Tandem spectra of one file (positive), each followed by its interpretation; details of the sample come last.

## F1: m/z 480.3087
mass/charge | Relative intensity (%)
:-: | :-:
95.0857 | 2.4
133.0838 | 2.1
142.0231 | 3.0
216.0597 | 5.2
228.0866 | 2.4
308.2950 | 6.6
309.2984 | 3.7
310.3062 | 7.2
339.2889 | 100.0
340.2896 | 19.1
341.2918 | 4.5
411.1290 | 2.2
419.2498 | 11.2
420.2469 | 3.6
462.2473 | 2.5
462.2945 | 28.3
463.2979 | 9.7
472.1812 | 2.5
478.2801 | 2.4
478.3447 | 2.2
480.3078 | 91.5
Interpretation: [M+H]+ of LPE 18:1, C23H46NO7P (rule-based lipid annotation). Elutes at 5.9 min.
Annotated peaks: 480.3078 = precursor; 462.2945 = C23H45NO6P+; 339.2889 = C21H39O3+; 308.2950 = C20H38NO+

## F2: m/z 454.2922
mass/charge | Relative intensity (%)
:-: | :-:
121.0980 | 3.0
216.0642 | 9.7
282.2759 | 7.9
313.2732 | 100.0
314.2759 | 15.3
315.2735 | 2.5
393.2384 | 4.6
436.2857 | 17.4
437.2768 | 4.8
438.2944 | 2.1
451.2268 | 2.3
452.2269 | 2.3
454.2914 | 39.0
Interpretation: Lipid: LPE 16:0 (C21H44NO7P, [M+H]+). Branching and the place of the chain on the backbone are not determined. Elutes at 5.8 min.
Annotated peaks: 454.2914 = precursor; 393.2384 = C19H38O6P+; 313.2732 = C19H37O3+

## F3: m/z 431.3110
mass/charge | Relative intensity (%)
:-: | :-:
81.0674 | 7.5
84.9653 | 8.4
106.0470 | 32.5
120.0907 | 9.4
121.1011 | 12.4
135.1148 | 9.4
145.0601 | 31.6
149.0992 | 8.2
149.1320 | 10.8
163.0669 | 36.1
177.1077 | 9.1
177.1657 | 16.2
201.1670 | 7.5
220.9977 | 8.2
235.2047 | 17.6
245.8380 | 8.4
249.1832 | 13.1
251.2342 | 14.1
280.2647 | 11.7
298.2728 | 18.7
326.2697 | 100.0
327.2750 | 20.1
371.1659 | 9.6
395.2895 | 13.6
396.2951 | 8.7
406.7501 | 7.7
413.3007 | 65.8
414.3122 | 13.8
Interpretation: Ion C22H43N2O6+, likely [M+H]+ of C22H42N2O6; structure open. Elutes at 5.8 min.
Ranked candidates for C22H42N2O6 [M+H]+: N-3-hydroxy-13-methyl-hexadecanoyl glycyl-serine, CC(C)CCCCCCCCCCCC(O)CC(=O)NCC(=O)NC(CO)C(=O)O (46%); CCCCCCCCCCCCCCC(O)CC(=O)NCC(=O)NC(CO)C(=O)O (in silico) (4%); something else (50%)
Annotated peaks: 413.3007 = C22H41N2O5+; 395.2895 = C22H39N2O4+; 326.2697 = C19H36NO3+; 298.2728 = C18H36NO2+; 280.2647 = C18H34NO+; 235.2047 = C16H27O+; 149.1320 = C11H17+; 145.0601 = C5H9N2O3+; 121.1011 = C9H13+

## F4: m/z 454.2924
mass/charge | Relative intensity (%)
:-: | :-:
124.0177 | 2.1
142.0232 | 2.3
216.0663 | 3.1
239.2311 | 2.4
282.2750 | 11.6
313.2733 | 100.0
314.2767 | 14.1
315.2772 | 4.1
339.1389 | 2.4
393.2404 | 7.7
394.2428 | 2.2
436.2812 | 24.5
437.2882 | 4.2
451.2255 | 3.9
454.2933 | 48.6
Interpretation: lysophosphatidylethanolamine; LPE 16:0; C21H44NO7P; [M+H]+. Elutes at 5.8 min.
Annotated peaks: 454.2933 = precursor; 436.2812 = C21H43NO6P+; 393.2404 = C19H38O6P+; 313.2733 = C19H37O3+

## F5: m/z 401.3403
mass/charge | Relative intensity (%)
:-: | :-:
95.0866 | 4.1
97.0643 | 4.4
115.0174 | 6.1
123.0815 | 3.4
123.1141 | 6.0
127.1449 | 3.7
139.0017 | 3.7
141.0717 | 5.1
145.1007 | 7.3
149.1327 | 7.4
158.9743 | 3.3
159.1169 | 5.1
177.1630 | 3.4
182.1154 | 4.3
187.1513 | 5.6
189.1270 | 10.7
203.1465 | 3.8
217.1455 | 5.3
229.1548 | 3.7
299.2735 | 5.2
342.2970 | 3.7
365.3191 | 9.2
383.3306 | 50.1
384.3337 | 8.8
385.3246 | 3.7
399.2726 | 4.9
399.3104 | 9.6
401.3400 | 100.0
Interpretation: Composition C27H45O2+; not identified further. Elutes at 8.1 min.
Ranked candidates for C27H44O2 [M+H]+: alfacalcidol, C=C1C(=CC=C2CCCC3(C)C2CCC3C(C)CCCC(C)C)CC(O)CC1O (32%); cholesta-5,7-dien-3beta,24S-diol, CC(C)C(O)CCC(C)C1CCC2C3=CC=C4CC(O)CCC4(C)C3CCC21C (7%); 7-Dehydrocholesterol 5,6-oxide, CC(C)CCCC(C)C1CCC2C3=CC4OC45CC(O)CCC5(C)C3CCC21C (6%); 20S-hydroxycholecalciferol, C=C1CCC(O)CC1=CC=C1CCCC2(C)C1CCC2C(C)(O)CCCC(C)C (5%); something else (50%)
Annotated peaks: 401.3400 = precursor; 383.3306 = C27H43O+; 365.3191 = C27H41+; 299.2735 = C22H35+; 189.1270 = C13H17O+; 177.1630 = C13H21+; 159.1169 = C12H15+; 149.1327 = C11H17+; 145.1007 = C11H13+; 97.0643 = C6H9O+

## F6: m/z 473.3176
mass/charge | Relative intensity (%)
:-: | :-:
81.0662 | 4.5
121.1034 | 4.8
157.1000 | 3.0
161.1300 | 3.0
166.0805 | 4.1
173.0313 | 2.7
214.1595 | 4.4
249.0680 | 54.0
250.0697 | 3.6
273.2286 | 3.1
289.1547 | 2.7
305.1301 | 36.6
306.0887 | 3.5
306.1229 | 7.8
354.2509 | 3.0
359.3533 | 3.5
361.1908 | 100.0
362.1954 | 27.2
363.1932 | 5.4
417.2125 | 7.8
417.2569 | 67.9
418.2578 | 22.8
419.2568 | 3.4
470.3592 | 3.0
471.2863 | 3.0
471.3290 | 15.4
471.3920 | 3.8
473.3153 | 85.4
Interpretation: Ion C29H46O3P+, likely [M+H]+ of C29H45O3P; structure open. Likely class: Benzene and substituted derivatives. Elutes at 8.4 min.
Ranked candidates for C29H45O3P [M+H]+: CC(C)(C)c1ccc(OP(C)(=O)Oc2ccc(C(C)(C)C)cc2C(C)(C)C)c(C(C)(C)C)c1 (25%); bis(2,4-ditert-butylphenyl) methyl phosphite, COP(Oc1ccc(C(C)(C)C)cc1C(C)(C)C)Oc1ccc(C(C)(C)C)cc1C(C)(C)C (14%); Cc1cc(C(C)(C)C)c(OP(O)Oc2ccc(C(C)(C)C)cc2C(C)(C)C)c(C(C)(C)C)c1 (11%); something else (50%)
Annotated peaks: 473.3153 = precursor; 417.2569 = C25H38O3P+; 361.1908 = C21H30O3P+; 305.1301 = C17H22O3P+

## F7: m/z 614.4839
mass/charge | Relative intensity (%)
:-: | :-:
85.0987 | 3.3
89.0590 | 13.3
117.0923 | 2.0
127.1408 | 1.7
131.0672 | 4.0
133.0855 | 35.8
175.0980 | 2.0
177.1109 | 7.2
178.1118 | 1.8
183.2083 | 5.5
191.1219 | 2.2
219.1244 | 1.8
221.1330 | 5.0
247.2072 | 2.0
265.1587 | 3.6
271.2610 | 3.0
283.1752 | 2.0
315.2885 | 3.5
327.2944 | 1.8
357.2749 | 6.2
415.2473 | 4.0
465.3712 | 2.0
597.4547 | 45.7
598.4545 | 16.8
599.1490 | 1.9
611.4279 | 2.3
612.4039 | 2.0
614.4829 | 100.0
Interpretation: Composition C31H68NO10+; not identified further. Likely class: Organooxygen compounds. Elutes at 6.9 min.
Annotated peaks: 614.4829 = precursor; 598.4545 = C30H64NO10+; 597.4547 = C31H65O10+; 315.2885 = C19H39O3+; 283.1752 = C12H27O7+; 271.2610 = C17H35O2+; 265.1587 = C19H21O+; 221.1330 = C17H17+; 133.0855 = C6H13O3+; 89.0590 = C4H9O2+

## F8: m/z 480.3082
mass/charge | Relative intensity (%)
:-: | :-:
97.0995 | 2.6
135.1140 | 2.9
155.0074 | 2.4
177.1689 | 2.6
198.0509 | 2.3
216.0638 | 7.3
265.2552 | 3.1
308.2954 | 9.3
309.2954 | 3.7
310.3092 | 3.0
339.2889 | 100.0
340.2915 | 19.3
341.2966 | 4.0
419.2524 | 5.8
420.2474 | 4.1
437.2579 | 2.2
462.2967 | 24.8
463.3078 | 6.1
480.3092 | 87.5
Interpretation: Level 3: LPE 18:1 | C23H46NO7P | [M+H]+. Elutes at 5.9 min.
Annotated peaks: 480.3092 = precursor; 462.2967 = C23H45NO6P+; 420.2474 = C20H39NO6P+; 419.2524 = C21H40O6P+; 339.2889 = C21H39O3+; 308.2954 = C20H38NO+

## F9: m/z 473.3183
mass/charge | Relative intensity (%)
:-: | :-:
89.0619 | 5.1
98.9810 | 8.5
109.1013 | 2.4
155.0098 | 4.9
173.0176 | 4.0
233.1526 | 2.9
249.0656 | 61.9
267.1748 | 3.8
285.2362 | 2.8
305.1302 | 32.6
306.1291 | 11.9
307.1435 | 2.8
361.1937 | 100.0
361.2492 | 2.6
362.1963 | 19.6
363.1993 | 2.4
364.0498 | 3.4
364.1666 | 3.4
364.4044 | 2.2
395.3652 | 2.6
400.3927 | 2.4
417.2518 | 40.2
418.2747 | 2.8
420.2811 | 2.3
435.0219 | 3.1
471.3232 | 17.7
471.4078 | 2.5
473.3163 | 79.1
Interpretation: Ion C29H46O3P+, likely [M+H]+ of C29H45O3P; structure open. Likely class: Benzene and substituted derivatives. Elutes at 8.4 min.
Ranked candidates for C29H45O3P [M+H]+: CC(C)(C)c1ccc(OP(C)(=O)Oc2ccc(C(C)(C)C)cc2C(C)(C)C)c(C(C)(C)C)c1 (25%); bis(2,4-ditert-butylphenyl) methyl phosphite, COP(Oc1ccc(C(C)(C)C)cc1C(C)(C)C)Oc1ccc(C(C)(C)C)cc1C(C)(C)C (14%); Cc1cc(C(C)(C)C)c(OP(O)Oc2ccc(C(C)(C)C)cc2C(C)(C)C)c(C(C)(C)C)c1 (11%); something else (50%)
Annotated peaks: 473.3163 = precursor; 417.2518 = C25H38O3P+; 361.1937 = C21H30O3P+; 305.1302 = C17H22O3P+; 249.0656 = C13H14O3P+

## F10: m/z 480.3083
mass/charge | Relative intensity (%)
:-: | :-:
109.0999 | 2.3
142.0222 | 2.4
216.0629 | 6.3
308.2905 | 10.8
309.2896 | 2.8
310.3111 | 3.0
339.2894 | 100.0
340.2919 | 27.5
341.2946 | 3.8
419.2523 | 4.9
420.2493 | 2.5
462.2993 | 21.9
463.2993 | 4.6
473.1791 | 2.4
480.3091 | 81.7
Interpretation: Fragments are those of a lysophosphatidylethanolamine. Mass fits LPE 18:1, C23H46NO7P, as [M+H]+. Elutes at 5.9 min.
Annotated peaks: 480.3091 = precursor; 462.2993 = C23H45NO6P+; 419.2523 = C21H40O6P+; 339.2894 = C21H39O3+; 216.0629 = C5H15NO6P+

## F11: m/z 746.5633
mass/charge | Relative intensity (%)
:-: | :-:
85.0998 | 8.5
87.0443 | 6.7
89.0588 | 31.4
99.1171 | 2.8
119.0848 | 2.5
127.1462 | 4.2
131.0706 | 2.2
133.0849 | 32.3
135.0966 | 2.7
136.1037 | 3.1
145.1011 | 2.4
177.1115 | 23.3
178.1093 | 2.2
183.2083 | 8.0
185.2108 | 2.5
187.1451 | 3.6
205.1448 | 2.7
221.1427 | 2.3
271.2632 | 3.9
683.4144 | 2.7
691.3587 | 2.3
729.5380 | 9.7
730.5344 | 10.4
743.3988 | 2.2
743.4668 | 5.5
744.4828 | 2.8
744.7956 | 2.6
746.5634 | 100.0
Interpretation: Ion C37H80NO13+, likely [M+NH4]+ of C37H76O13; structure open. Elutes at 6.8 min.
Ranked candidates for C37H76O13 [M+NH4]+: CCCCCCCCCCCCCOCCOCCOCCOCCOCCOCCOCCOCCOCCOCCOCCOCCO (34%); CC(C)CCCCCCCCCCOCCOCCOCCOCCOCCOCCOCCOCCOCCOCCOCCOCCO (6%); something else (60%)
Annotated peaks: 746.5634 = precursor; 729.5380 = C37H77O13+; 271.2632 = C17H35O2+; 145.1011 = C11H13+; 133.0849 = C6H13O3+; 131.0706 = C6H11O3+; 119.0848 = C9H11+; 99.1171 = C7H15+; 89.0588 = C4H9O2+; 87.0443 = C4H7O2+

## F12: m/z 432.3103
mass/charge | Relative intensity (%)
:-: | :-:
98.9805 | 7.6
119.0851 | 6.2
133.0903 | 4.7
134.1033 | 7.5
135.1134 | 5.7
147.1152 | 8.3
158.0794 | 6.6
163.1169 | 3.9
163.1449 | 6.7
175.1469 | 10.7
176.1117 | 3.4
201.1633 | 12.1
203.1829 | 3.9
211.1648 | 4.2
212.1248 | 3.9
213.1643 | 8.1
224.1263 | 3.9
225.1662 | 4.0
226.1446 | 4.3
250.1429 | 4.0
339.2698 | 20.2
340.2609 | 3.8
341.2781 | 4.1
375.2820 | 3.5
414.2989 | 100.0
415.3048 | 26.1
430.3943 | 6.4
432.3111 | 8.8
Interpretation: Composition C26H42NO4+; not identified further. Elutes at 7.3 min.
Annotated peaks: 432.3111 = precursor; 414.2989 = C26H40NO3+; 226.1446 = C12H20NO3+; 213.1643 = C16H21+; 201.1633 = C15H21+; 175.1469 = C13H19+; 119.0851 = C9H11+

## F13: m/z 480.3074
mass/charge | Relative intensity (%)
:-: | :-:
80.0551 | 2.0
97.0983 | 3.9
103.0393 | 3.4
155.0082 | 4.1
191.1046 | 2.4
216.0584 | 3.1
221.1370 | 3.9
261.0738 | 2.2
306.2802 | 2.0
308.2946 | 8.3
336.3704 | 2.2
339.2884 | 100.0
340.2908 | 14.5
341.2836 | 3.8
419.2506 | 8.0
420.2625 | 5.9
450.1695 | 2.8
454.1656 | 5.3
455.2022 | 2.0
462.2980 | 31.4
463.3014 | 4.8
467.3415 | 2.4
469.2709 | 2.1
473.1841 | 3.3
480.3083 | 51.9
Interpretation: LPE 18:1, C23H46NO7P, [M+H]+; lysophosphatidylethanolamine by its class-specific fragments. Double-bond position and branching are not determined. Elutes at 5.9 min.
Annotated peaks: 480.3083 = precursor; 462.2980 = C23H45NO6P+; 339.2884 = C21H39O3+; 308.2946 = C20H38NO+

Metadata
Source: Homo sapiens
Mass spectrometer: maXis
Study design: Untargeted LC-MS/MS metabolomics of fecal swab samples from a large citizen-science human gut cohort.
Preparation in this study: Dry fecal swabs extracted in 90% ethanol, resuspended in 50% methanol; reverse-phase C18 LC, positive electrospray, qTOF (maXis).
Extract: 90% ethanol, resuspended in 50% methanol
Clinical group: unhealthy (not otherwise specified)
Material: feces
Data set: AmericanGut3K dataset
Accession: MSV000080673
